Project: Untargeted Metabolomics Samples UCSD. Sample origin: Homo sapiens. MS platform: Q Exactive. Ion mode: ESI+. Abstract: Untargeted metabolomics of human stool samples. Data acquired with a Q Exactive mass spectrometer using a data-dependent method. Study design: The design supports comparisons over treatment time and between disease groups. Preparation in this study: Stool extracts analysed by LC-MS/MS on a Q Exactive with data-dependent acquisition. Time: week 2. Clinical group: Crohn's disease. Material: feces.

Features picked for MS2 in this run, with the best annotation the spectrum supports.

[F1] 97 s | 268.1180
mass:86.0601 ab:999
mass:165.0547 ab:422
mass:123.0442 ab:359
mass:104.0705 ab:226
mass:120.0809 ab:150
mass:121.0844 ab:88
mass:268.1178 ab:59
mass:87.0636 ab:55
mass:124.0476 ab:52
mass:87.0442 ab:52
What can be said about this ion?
Ion C13H18NO5+, likely [M+H]+ of C13H17NO5; structure open. Class: Carboxylic acids and derivatives. Estimated probability 0.98.
Candidates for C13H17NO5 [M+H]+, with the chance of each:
O=C(O)CCCNC(=O)CCc1ccc(O)c(O)c1 (in silico) (0.22)
not listed (0.78)
Peaks:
86.0601: C4H8NO+ loss of C9H10O4
87.0442: C4H7O2+ loss of C9H11NO3
104.0705: C4H10NO2+ loss of C9H8O3
120.0809: C8H10N+ loss of C5H8O5
123.0442: C7H7O2+ loss of C6H11NO3
165.0547: C9H9O3+ loss of C4H9NO2
268.1178: C13H18NO5+ precursor

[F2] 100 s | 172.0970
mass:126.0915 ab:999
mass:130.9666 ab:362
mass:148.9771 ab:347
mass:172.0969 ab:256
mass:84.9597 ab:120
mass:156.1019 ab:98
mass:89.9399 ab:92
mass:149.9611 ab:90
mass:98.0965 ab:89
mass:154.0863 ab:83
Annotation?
Ion C8H14NO3+, likely [M+H]+ of C8H13NO3; structure open. Estimated probability 0.94.
Peaks:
98.0965: C6H12N+ loss of C2H2O3
126.0915: C7H12NO+ loss of CH2O2
154.0863: C8H12NO2+ loss of H2O
172.0969: C8H14NO3+ precursor

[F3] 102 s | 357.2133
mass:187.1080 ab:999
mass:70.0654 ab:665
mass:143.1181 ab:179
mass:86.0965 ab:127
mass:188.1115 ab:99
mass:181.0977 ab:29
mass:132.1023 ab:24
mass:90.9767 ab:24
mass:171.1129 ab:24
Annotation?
Ion C16H29N4O5+, likely [M+H]+ of C16H28N4O5; structure open. Class: Polypeptides. Estimated probability 0.99.
Peaks:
70.0654: C4H8N+
86.0965: C5H12N+
143.1181: C7H15N2O+
187.1080: C8H15N2O3+ loss of C8H14N2O2

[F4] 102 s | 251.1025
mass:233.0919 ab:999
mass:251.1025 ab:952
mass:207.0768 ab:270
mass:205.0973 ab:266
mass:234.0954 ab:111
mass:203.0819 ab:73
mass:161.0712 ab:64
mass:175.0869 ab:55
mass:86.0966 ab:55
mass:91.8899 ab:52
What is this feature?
Ion C12H15N2O4+, likely [M+H]+ of C12H14N2O4; structure open. Estimated probability 0.83.
Peaks:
161.0712: C9H9N2O+ loss of C3H6O3
175.0869: C10H11N2O+ loss of C2H4O3
203.0819: C11H11N2O2+ loss of CH4O2
205.0973: C11H13N2O2+ loss of CH2O2
207.0768: C10H11N2O3+ loss of C2H4O
233.0919: C12H13N2O3+ loss of H2O
251.1025: C12H15N2O4+ precursor

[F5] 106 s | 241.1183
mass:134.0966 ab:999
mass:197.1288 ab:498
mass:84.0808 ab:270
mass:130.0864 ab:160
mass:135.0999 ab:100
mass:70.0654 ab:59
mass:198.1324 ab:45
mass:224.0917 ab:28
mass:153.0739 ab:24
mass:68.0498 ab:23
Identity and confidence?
Ion C11H17N2O4+, likely [M+H]+ of C11H16N2O4; structure open. Class: Carboxylic acids and derivatives. Estimated probability 0.91.
Candidates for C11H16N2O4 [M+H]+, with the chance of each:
NC(CCCCn1cccc1C(=O)O)C(=O)O (in silico) (0.12)
not listed (0.88)
Peaks:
70.0654: C4H8N+ loss of C7H9NO4
84.0808: C5H10N+ loss of C6H7NO4
130.0864: C6H12NO2+ loss of C5H5NO2
134.0966: C9H12N+ loss of C2H5NO4
197.1288: C10H17N2O2+ loss of CO2

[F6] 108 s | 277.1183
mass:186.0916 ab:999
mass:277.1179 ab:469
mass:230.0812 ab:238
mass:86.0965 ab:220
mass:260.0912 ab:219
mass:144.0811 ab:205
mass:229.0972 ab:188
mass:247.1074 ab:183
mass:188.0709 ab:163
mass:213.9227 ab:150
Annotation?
Ion formula C14H17N2O4+; adduct and structure open. Estimated probability 0.99.
Peaks:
86.0965: C5H12N+ loss of C9H5NO4
144.0811: C10H10N+ loss of C4H7NO4
186.0916: C12H12NO+ loss of C2H5NO3
188.0709: C11H10NO2+ loss of C3H7NO2
229.0972: C13H13N2O2+ loss of CH4O2
230.0812: C13H12NO3+ loss of CH5NO
247.1074: C13H15N2O3+ loss of CH2O
260.0912: C14H14NO4+ loss of NH3
277.1179: C14H17N2O4+ precursor

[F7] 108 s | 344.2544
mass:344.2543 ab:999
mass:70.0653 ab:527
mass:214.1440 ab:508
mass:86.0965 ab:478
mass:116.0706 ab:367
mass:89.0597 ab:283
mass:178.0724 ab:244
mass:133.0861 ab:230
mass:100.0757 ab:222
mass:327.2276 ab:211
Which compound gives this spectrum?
Ion formula C17H34N3O4+; adduct and structure open. Estimated probability 0.98.
Peaks:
70.0653: C4H8N+
86.0965: C5H12N+
100.0757: C5H10NO+
116.0706: C5H10NO2+
214.1440: C11H20NO3+ loss of C6H14N2O
327.2276: C17H31N2O4+ loss of NH3
344.2543: C17H34N3O4+ precursor

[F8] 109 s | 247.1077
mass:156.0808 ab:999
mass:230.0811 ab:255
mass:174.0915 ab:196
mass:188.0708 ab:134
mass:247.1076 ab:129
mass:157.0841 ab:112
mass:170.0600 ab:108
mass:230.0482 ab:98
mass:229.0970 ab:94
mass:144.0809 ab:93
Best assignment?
Ion formula C13H15N2O3+; adduct and structure open. Estimated probability 1.00.
Peaks:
144.0809: C10H10N+ loss of C3H5NO3
156.0808: C11H10N+ loss of C2H5NO3
170.0600: C11H8NO+ loss of C2H7NO2
174.0915: C11H12NO+ loss of C2H3NO2
188.0708: C11H10NO2+ loss of C2H5NO
229.0970: C13H13N2O2+ loss of H2O
230.0811: C13H12NO3+ loss of NH3
247.1076: C13H15N2O3+ precursor

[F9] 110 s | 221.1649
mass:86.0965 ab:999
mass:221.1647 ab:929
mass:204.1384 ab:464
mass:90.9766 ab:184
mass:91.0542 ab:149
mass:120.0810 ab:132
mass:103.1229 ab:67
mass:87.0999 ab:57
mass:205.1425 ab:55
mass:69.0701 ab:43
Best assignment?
Ion C13H21N2O+, likely [M+H]+ of C13H20N2O; structure open. Class: Benzene and substituted derivatives. Estimated probability 0.99.
Candidates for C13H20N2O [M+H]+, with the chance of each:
N-(5-aminopentyl)-2-phenylacetamide, NCCCCCNC(=O)Cc1ccccc1 (in silico) (0.23)
not listed (0.77)
Peaks:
69.0701: C5H9+ loss of C8H12N2O
86.0965: C5H12N+ loss of C8H9NO
91.0542: C7H7+ loss of C6H14N2O
103.1229: C5H15N2+ loss of C8H6O
120.0810: C8H10N+ loss of C5H11NO
204.1384: C13H18NO+ loss of NH3
221.1647: C13H21N2O+ precursor

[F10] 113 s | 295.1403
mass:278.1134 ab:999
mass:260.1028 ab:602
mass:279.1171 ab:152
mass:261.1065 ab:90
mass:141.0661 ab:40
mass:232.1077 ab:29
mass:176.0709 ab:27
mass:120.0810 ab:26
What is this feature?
Ion C13H19N4O4+, likely [M+NH4]+ of C13H15N3O4; structure open. Estimated probability 0.82.
Peaks:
141.0661: C6H9N2O2+ loss of C7H10N2O2
260.1028: C13H14N3O3+ loss of H2O + NH3
278.1134: C13H16N3O4+ loss of NH3

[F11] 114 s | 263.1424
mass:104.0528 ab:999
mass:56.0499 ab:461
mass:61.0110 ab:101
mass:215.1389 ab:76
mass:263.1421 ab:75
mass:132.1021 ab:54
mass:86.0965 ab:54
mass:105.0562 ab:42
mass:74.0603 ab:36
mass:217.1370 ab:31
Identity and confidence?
Ion C11H23N2O3S+, likely [M+H]+ of C11H22N2O3S; structure open. Estimated probability 1.00.
Candidates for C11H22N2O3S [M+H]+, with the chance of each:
methionylisoleucine, CCC(C)C(NC(=O)C(N)CCSC)C(=O)O (0.42)
Met-Leu, CSCCC(N)C(=O)NC(CC(C)C)C(=O)O (0.17)
not listed (0.41)
Peaks:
56.0499: C3H6N+
61.0110: C2H5S+
86.0965: C5H12N+ loss of C6H11NO3S
104.0528: C4H10NS+ loss of C7H13NO3
132.1021: C6H14NO2+ loss of C5H9NOS
215.1389: C10H19N2O3+ loss of CH4S
263.1421: C11H23N2O3S+ precursor

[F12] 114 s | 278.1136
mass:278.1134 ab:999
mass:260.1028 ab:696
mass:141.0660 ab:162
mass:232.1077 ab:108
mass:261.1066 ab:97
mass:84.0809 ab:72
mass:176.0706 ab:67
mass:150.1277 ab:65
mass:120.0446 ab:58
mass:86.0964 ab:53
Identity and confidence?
Ion formula C13H16N3O4+; adduct and structure open. Estimated probability 0.99.
Peaks:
84.0809: C5H10N+ loss of C8H6N2O4
86.0964: C5H12N+ loss of C8H4N2O4
120.0446: C7H6NO+ loss of C6H10N2O3
141.0660: C6H9N2O2+ loss of C7H7NO2
150.1277: C10H16N+ loss of C3N2O4
176.0706: C10H10NO2+ loss of C3H6N2O2
232.1077: C12H14N3O2+ loss of CH2O2
260.1028: C13H14N3O3+ loss of H2O
278.1134: C13H16N3O4+ precursor

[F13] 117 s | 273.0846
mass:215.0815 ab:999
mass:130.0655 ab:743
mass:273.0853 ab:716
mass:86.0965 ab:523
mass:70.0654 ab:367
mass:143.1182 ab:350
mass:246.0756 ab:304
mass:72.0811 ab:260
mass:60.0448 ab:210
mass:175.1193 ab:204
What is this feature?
Ion formula C12H14N2NaO4+; adduct and structure open. This ion alone may not settle the call. Estimated probability 0.94.
Peaks:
60.0448: C2H6NO+
70.0654: C4H8N+
72.0811: C4H10N+
130.0655: C9H8N+ loss of C3H6NNaO4
215.0815: C12H11N2O2+ loss of H3NaO2
273.0853: C12H14N2NaO4+ precursor

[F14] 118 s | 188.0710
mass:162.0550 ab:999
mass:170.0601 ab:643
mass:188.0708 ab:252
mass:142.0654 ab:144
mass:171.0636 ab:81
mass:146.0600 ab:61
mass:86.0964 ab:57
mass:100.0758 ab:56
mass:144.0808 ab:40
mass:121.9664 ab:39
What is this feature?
Ion formula C11H10NO2+; adduct and structure open. Estimated probability 1.00.
Peaks:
142.0654: C10H8N+ loss of CH2O2
144.0808: C10H10N+ loss of CO2
146.0600: C9H8NO+ loss of C2H2O
162.0550: C9H8NO2+ loss of C2H2
170.0601: C11H8NO+ loss of H2O
188.0708: C11H10NO2+ precursor

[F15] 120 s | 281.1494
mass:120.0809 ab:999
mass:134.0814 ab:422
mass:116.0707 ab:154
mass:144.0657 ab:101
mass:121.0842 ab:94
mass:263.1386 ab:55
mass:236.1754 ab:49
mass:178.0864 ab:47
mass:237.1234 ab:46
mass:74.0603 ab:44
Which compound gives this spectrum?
Ion C14H21N2O4+, likely [M+H]+ of C14H20N2O4; structure open. Class: Carboxylic acids and derivatives. Estimated probability 0.99.
Candidates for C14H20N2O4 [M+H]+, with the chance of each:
COC(=O)C(NC(=O)C(N)Cc1ccccc1)C(C)O (in silico) (0.21)
not listed (0.79)
Peaks:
74.0603: C3H8NO+
116.0707: C5H10NO2+ loss of C9H11NO2
120.0809: C8H10N+ loss of C6H11NO4
134.0814: C5H12NO3+ loss of C9H9NO
144.0657: C6H10NO3+ loss of C8H11NO
178.0864: C10H12NO2+ loss of C4H9NO2
237.1234: C12H17N2O3+ loss of C2H4O
263.1386: C14H19N2O3+ loss of H2O

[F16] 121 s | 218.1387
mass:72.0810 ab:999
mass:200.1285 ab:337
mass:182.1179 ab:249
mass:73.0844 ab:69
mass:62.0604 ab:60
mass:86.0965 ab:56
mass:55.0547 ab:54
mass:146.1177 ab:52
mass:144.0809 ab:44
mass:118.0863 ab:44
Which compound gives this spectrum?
Ion formula C10H20NO4+; adduct and structure open. Estimated probability 1.00.
Peaks:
55.0547: C4H7+ loss of C6H13NO4
62.0604: C2H8NO+ loss of C8H12O3
72.0810: C4H10N+ loss of C6H10O4
86.0965: C5H12N+ loss of C5H8O4
118.0863: C5H12NO2+ loss of C5H8O2
146.1177: C7H16NO2+ loss of C3H4O2
182.1179: C10H16NO2+ loss of 2 H2O
200.1285: C10H18NO3+ loss of H2O

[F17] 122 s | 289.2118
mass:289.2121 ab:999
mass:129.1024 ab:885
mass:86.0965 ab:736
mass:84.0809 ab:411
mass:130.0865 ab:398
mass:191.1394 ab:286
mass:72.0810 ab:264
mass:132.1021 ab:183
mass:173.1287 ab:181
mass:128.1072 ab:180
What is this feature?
Ion formula C14H29N2O4+; adduct and structure open. Class: Carboxylic acids and derivatives. Estimated probability 0.97.
Peaks:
72.0810: C4H10N+
84.0809: C5H10N+
86.0965: C5H12N+
128.1072: C7H14NO+ loss of C7H15NO3
129.1024: C6H13N2O+ loss of C8H16O3
130.0865: C6H12NO2+ loss of C8H17NO2
132.1021: C6H14NO2+ loss of C8H15NO2
173.1287: C8H17N2O2+ loss of C6H12O2
191.1394: C8H19N2O3+ loss of C6H10O
289.2121: C14H29N2O4+ precursor

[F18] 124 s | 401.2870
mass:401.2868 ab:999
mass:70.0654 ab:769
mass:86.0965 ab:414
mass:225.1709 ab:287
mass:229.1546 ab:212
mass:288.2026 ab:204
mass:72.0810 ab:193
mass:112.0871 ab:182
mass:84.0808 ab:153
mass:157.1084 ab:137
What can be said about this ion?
Ion C18H37N6O4+, likely [M+H]+ of C18H36N6O4; structure open. Class: Polypeptides. Estimated probability 0.98.
Candidates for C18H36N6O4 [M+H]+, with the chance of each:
Arg-Ile-Ile, CCC(C)C(NC(=O)C(NC(=O)C(N)CCCN=C(N)N)C(C)CC)C(=O)O (0.08)
Arg-Ile-Leu, CCC(C)C(NC(=O)C(N)CCCN=C(N)N)C(=O)NC(CC(C)C)C(=O)O (0.04)
Arg-Leu-Ile, CCC(C)C(NC(=O)C(CC(C)C)NC(=O)C(N)CCCN=C(N)N)C(=O)O (0.04)
not listed (0.84)
Peaks:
70.0654: C4H8N+
72.0810: C4H10N+
84.0808: C5H10N+
86.0965: C5H12N+
112.0871: C5H10N3+
157.1084: C6H13N4O+
225.1709: C11H21N4O+ loss of C7H16N2O3
229.1546: C11H21N2O3+ loss of C7H16N4O
288.2026: C12H26N5O3+ loss of C6H11NO
401.2868: C18H37N6O4+ precursor

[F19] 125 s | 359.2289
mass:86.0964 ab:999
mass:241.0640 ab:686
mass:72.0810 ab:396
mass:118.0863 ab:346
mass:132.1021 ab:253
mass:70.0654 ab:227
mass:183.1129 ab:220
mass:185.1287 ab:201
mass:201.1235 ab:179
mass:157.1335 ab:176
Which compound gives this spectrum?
Ion C16H31N4O5+, likely [M+H]+ of C16H30N4O5; structure open. Estimated probability 0.95.
Peaks:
70.0654: C4H8N+
72.0810: C4H10N+
86.0964: C5H12N+
118.0863: C5H12NO2+
132.1021: C6H14NO2+
157.1335: C8H17N2O+
183.1129: C9H15N2O2+ loss of C7H16N2O3
185.1287: C9H17N2O2+ loss of C7H14N2O3
201.1235: C9H17N2O3+ loss of C7H14N2O2

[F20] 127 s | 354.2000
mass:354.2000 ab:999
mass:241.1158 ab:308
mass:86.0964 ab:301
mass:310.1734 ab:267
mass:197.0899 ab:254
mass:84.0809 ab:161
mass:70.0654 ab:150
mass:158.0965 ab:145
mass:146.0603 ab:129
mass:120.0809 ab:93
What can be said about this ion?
Ion C15H29N3NaO5+, likely [M+Na]+ of C15H29N3O5; structure open. Estimated probability 0.90.
Peaks:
70.0654: C4H8N+
84.0809: C5H10N+
86.0964: C5H12N+
120.0809: C8H10N+
146.0603: C9H8NO+
158.0965: C11H12N+ loss of C4H17N2NaO5
197.0899: C7H14N2NaO3+ loss of C8H15NO2
241.1158: C9H18N2NaO4+ loss of C6H11NO
310.1734: C13H25N3NaO4+ loss of C2H4O
354.2000: C15H29N3NaO5+ precursor

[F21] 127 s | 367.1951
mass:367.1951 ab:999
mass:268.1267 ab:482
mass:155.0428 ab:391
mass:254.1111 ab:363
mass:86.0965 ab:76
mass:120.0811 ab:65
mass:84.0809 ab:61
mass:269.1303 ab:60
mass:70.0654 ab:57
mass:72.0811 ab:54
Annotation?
Ion C15H28N4NaO5+, likely [M+Na]+ of C15H28N4O5; structure open. Estimated probability 0.97.
Peaks:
70.0654: C4H8N+
72.0811: C4H10N+
84.0809: C5H10N+
86.0965: C5H12N+
120.0811: C8H10N+
155.0428: C4H8N2NaO3+
254.1111: C9H17N3NaO4+ loss of C6H11NO
268.1267: C10H19N3NaO4+ loss of C5H9NO
367.1951: C15H28N4NaO5+ precursor

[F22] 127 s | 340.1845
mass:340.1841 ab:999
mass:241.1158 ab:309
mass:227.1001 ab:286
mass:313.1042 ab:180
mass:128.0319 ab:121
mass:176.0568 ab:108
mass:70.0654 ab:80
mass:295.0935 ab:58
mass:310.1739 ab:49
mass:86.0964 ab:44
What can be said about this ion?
Ion C14H27N3NaO5+, likely [M+Na]+ of C14H27N3O5; structure open. Estimated probability 0.95.
Peaks:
70.0654: C4H8N+
86.0964: C5H12N+
128.0319: C3H7NNaO3+
227.1001: C8H16N2NaO4+ loss of C6H11NO
241.1158: C9H18N2NaO4+ loss of C5H9NO
310.1739: C13H25N3NaO4+ loss of CH2O
340.1841: C14H27N3NaO5+ precursor

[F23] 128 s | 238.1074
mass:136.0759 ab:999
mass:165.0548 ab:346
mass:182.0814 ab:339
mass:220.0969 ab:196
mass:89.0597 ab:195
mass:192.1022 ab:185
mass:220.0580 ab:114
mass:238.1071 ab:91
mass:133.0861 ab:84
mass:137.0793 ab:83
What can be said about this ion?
[M+H]+ of C12H15NO4; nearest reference CCC(=O)NC(Cc1ccc(O)cc1)C(=O)O, or a close isomer.
Peaks:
89.0597: C4H9O2+ loss of C8H7NO2
133.0861: C6H13O3+ loss of C6H3NO
136.0759: C8H10NO+ loss of C4H6O3
165.0548: C9H9O3+ loss of C3H7NO
182.0814: C9H12NO3+ loss of C3H4O
192.1022: C11H14NO2+ loss of CH2O2
220.0969: C12H14NO3+ loss of H2O
238.1071: C12H16NO4+ precursor

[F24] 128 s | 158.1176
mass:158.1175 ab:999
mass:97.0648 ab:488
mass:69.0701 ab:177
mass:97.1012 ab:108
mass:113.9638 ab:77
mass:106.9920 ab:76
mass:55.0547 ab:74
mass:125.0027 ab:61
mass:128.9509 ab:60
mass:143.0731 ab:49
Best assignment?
Ion formula C8H16NO2+; adduct and structure open. Estimated probability 1.00.
Peaks:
55.0547: C4H7+ loss of C4H9NO2
69.0701: C5H9+ loss of C3H7NO2
97.0648: C6H9O+ loss of C2H7NO
97.1012: C7H13+ loss of CH3NO2
158.1175: C8H16NO2+ precursor

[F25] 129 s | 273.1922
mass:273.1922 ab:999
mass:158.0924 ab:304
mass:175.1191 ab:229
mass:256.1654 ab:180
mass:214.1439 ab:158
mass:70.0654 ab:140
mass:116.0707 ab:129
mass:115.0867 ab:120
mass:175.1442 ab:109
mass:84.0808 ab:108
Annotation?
C12H24N4O3, [M+H]+: Arg-C6:0 or an isomer (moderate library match). CCCCCC(=O)NC(CCCNC(=N)N)C(=O)O.
Peaks:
70.0654: C4H8N+
115.0867: C5H11N2O+ loss of C7H14N2O2
116.0707: C5H10NO2+ loss of C7H15N3O
158.0924: C6H12N3O2+ loss of C6H13NO
175.1191: C6H15N4O2+ loss of C6H10O
214.1439: C11H20NO3+ loss of CH5N3
256.1654: C12H22N3O3+ loss of NH3
273.1922: C12H25N4O3+ precursor

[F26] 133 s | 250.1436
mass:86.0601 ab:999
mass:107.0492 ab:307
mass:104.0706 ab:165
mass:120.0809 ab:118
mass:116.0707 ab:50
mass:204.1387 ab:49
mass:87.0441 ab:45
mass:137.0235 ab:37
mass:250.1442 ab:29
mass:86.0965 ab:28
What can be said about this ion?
Ion formula C14H20NO3+; adduct and structure open. Estimated probability 0.99.
Peaks:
86.0601: C4H8NO+ loss of C10H12O2
87.0441: C4H7O2+ loss of C10H13NO
104.0706: C4H10NO2+ loss of C10H10O
107.0492: C7H7O+ loss of C7H13NO2
116.0707: C5H10NO2+ loss of C9H10O
120.0809: C8H10N+ loss of C6H10O3
204.1387: C13H18NO+ loss of CH2O2
250.1442: C14H20NO3+ precursor

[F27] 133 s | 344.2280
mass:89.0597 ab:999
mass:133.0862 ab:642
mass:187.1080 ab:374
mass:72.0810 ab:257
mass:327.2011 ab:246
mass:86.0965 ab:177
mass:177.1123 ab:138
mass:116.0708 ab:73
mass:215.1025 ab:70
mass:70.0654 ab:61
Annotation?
Ion formula C14H34NO8+; adduct and structure open. Class: Organooxygen compounds. Estimated probability 1.00.
Peaks:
89.0597: C4H9O2+
133.0862: C6H13O3+
177.1123: C8H17O4+ loss of C6H17NO4
327.2011: C14H31O8+ loss of NH3

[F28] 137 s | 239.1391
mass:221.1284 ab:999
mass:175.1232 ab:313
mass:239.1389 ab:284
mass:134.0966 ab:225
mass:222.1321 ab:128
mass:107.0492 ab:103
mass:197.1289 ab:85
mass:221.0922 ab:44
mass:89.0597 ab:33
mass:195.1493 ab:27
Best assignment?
Ion formula C12H19N2O3+; adduct and structure open. Estimated probability 0.99.
Peaks:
107.0492: C7H7O+ loss of C5H12N2O2
134.0966: C9H12N+ loss of C3H7NO3
175.1232: C11H15N2+ loss of CH2O2 + H2O
197.1289: C10H17N2O2+ loss of C2H2O
221.1284: C12H17N2O2+ loss of H2O
239.1389: C12H19N2O3+ precursor

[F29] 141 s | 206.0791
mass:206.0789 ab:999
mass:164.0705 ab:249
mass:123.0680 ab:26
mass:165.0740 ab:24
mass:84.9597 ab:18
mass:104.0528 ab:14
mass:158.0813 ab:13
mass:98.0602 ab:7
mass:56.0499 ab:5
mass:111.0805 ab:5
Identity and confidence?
No annotation.

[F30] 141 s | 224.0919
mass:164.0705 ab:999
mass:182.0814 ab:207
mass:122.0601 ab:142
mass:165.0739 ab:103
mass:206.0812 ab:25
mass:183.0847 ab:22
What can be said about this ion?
Ion formula C11H14NO4+; adduct and structure open. Class: Phenylpropanoic acids. Estimated probability 1.00.
Peaks:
122.0601: C7H8NO+ loss of C4H6O3
164.0705: C9H10NO2+ loss of C2H4O2
182.0814: C9H12NO3+ loss of C2H2O

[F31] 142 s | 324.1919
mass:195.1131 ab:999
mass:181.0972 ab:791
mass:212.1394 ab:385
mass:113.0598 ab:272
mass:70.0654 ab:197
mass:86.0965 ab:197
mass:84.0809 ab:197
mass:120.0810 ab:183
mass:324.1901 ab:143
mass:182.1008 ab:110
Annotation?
Ion C16H26N3O4+, likely [M+H]+ of C16H25N3O4; structure open. Class: Carboxylic acids and derivatives. Estimated probability 0.84.
Candidates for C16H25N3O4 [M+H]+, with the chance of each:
CC(=CC(=O)NCCCC1NC(=O)C2CCCN2C1=O)CCO (in silico) (0.20)
not listed (0.80)
Peaks:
70.0654: C4H8N+
84.0809: C5H10N+
86.0965: C5H12N+
113.0598: C6H9O2+
120.0810: C8H10N+
181.0972: C9H13N2O2+ loss of C7H13NO2
195.1131: C10H15N2O2+ loss of C6H11NO2
212.1394: C10H18N3O2+ loss of C6H8O2
324.1901: C16H26N3O4+ precursor

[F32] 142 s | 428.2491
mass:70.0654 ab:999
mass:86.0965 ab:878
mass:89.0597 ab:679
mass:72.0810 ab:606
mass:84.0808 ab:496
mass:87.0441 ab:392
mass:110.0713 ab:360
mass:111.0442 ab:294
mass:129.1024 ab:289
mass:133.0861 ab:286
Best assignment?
Ion formula C18H38NO10+; adduct and structure open. Estimated probability 0.94.
Peaks:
87.0441: C4H7O2+
89.0597: C4H9O2+
111.0442: C6H7O2+
133.0861: C6H13O3+

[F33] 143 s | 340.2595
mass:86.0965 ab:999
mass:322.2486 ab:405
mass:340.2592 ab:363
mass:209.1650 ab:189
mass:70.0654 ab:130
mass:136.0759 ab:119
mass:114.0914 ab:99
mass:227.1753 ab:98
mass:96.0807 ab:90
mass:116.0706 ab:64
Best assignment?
Tentative composition C18H34N3O3+. Estimated probability 0.87.
Candidates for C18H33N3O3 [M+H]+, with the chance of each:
O=C1CCCCCNC(=O)CCCCCNC(=O)CCCCCN1 (0.38)
not listed (0.62)
Peaks:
70.0654: C4H8N+
86.0965: C5H12N+
96.0807: C6H10N+
114.0914: C6H12NO+
116.0706: C5H10NO2+
136.0759: C8H10NO+
209.1650: C12H21N2O+ loss of C6H13NO2
227.1753: C12H23N2O2+ loss of C6H11NO
322.2486: C18H32N3O2+ loss of H2O
340.2592: C18H34N3O3+ precursor

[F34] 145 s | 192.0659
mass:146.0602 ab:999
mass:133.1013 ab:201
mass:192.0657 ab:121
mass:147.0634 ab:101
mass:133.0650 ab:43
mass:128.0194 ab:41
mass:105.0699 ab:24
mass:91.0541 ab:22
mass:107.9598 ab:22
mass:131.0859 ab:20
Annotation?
Ion C10H10NO3+, likely [M+H]+ of C10H9NO3; structure open. Estimated probability 0.99.
Candidates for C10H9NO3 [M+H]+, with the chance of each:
5-hydroxyindole-3-acetic acid, O=C(O)Cc1c[nH]c2ccc(O)cc12 (0.43)
(2-oxo-2,3-dihydro-1H-indol-3-yl)acetic acid, O=C(O)CC1C(O)=Nc2ccccc21 (0.12)
not listed (0.45)
Peaks:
133.0650: C9H9O+ loss of CHNO2
146.0602: C9H8NO+ loss of CH2O2
192.0657: C10H10NO3+ precursor

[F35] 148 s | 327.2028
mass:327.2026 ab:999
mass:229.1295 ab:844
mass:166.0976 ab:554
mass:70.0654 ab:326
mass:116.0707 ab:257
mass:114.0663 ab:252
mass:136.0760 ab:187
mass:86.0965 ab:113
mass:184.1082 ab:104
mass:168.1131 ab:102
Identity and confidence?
Ion C15H27N4O4+, likely [M+H]+ of C15H26N4O4; structure open. Class: Carboxylic acids and derivatives. Estimated probability 0.88.
Peaks:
70.0654: C4H8N+
86.0965: C5H12N+
114.0663: C4H8N3O+
116.0707: C5H10NO2+
136.0760: C8H10NO+ loss of C7H17N3O3
166.0976: C8H12N3O+ loss of C7H15NO3
168.1131: C8H14N3O+ loss of C7H13NO3
184.1082: C8H14N3O2+ loss of C7H13NO2
229.1295: C9H17N4O3+ loss of C6H10O
327.2026: C15H27N4O4+ precursor

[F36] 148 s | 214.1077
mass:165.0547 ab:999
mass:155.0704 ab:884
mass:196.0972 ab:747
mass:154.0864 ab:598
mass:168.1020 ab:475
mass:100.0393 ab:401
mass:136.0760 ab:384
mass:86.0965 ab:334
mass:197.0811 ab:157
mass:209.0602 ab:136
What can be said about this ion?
Ion formula C10H16NO4+; adduct and structure open. Estimated probability 1.00.
Peaks:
86.0965: C5H12N+ loss of C5H4O4
100.0393: C4H6NO2+ loss of C6H10O2
136.0760: C8H10NO+ loss of C2H6O3
154.0864: C8H12NO2+ loss of C2H4O2
155.0704: C8H11O3+ loss of C2H5NO
165.0547: C9H9O3+ loss of CH7NO
168.1020: C9H14NO2+ loss of CH2O2
196.0972: C10H14NO3+ loss of H2O
197.0811: C10H13O4+ loss of NH3

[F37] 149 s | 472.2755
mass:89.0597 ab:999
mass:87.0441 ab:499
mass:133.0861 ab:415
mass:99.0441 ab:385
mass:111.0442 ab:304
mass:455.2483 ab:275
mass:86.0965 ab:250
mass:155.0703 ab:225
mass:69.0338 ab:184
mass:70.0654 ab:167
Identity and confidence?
Ion formula C20H42NO11+; adduct and structure open. Estimated probability 0.97.
Peaks:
69.0338: C4H5O+
87.0441: C4H7O2+
89.0597: C4H9O2+
99.0441: C5H7O2+
111.0442: C6H7O2+
133.0861: C6H13O3+
155.0703: C8H11O3+
455.2483: C20H39O11+ loss of NH3

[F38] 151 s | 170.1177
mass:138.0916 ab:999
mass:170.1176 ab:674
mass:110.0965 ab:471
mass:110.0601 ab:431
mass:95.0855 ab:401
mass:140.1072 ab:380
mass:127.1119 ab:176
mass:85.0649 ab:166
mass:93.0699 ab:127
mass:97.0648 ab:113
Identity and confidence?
Ion formula C9H16NO2+; adduct and structure open. Estimated probability 1.00.
Peaks:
85.0649: C5H9O+ loss of C4H7NO
93.0699: C7H9+ loss of C2H7NO2
95.0855: C7H11+ loss of C2H5NO2
97.0648: C6H9O+ loss of C3H7NO
110.0601: C6H8NO+ loss of C3H8O
110.0965: C7H12N+ loss of C2H4O2
127.1119: C8H15O+ loss of HNCO
138.0916: C8H12NO+ loss of CH4O
140.1072: C8H14NO+ loss of CH2O
170.1176: C9H16NO2+ precursor
